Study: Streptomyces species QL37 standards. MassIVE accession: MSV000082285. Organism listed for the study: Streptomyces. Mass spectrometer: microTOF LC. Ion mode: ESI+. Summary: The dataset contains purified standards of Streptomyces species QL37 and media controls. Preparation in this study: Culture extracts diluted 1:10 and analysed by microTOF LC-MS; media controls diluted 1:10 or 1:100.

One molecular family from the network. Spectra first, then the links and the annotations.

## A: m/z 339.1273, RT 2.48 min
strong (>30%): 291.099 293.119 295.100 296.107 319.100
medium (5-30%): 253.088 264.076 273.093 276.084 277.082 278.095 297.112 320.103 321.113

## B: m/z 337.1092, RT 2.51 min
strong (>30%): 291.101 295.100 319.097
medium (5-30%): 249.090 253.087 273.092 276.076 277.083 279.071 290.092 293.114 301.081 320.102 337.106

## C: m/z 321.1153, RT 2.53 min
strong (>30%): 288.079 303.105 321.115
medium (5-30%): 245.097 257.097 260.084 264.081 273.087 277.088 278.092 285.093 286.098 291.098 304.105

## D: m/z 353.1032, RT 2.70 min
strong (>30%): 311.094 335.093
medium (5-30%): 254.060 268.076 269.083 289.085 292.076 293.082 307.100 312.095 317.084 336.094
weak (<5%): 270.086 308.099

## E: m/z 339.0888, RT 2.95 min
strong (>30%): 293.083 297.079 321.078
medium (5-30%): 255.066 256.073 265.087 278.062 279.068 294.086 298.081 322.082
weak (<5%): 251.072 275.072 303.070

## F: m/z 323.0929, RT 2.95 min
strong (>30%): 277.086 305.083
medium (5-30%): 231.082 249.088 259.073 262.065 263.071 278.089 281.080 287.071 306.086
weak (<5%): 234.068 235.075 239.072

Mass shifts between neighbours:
D - B: 15.994 (+O)
B - F: 14.016 (+CH2)
A - B: 2.018 (+H2)
B - C: 15.994 (+O)
D - E: 14.014 (+CH2)

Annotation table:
B: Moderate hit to 3-hydroxy-8-methoxy-3-methyl-2,4-dihydrobenzo[a]anthracene-1,7,12-trione, COc1cccc2c1C(=O)c1ccc3c(c1C2=O)C(=O)CC(C)(O)C3; C20H16O5 as [M+H]+. The formula is firmer than the structure.
D: Neutral losses: H2O (water) to 335.093. Level 2: 3,6-dihydroxy-8-methoxy-3-methyl-2,4-dihydrobenzo[a]anthracene-1,7,12-trione | C20H16O6 | [M+H]+ | C1c2cc(O)c3c(c2C(=O)CC1(C)O)C(=O)c1cccc(OC)c1C3=O
F: Level 2: Tetrangomycin | C19H14O5 | [M+H]+ | CC1(O)CC(=O)c2c(ccc3c2C(=O)c2cccc(O)c2C3=O)C1
A: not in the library; C20H18O5 as [M+H]+, related to B by +H2. Likely change: two more hydrogens (a reduced form).
C: Peaks explained: 303.105 C20H15O3+, 285.093 C20H13O2+. Best ion formula, uncertain: C20H17O4+. (p = 0.54)
E: Assigned ions: 321.078 C19H13O5+, 297.079 C17H13O5+. Putatively Rabelomycin (C19H14O6, [M+H]+): CC1(O)CC(=O)c2c(cc(O)c3c2C(=O)c2cccc(O)c2C3=O)C1
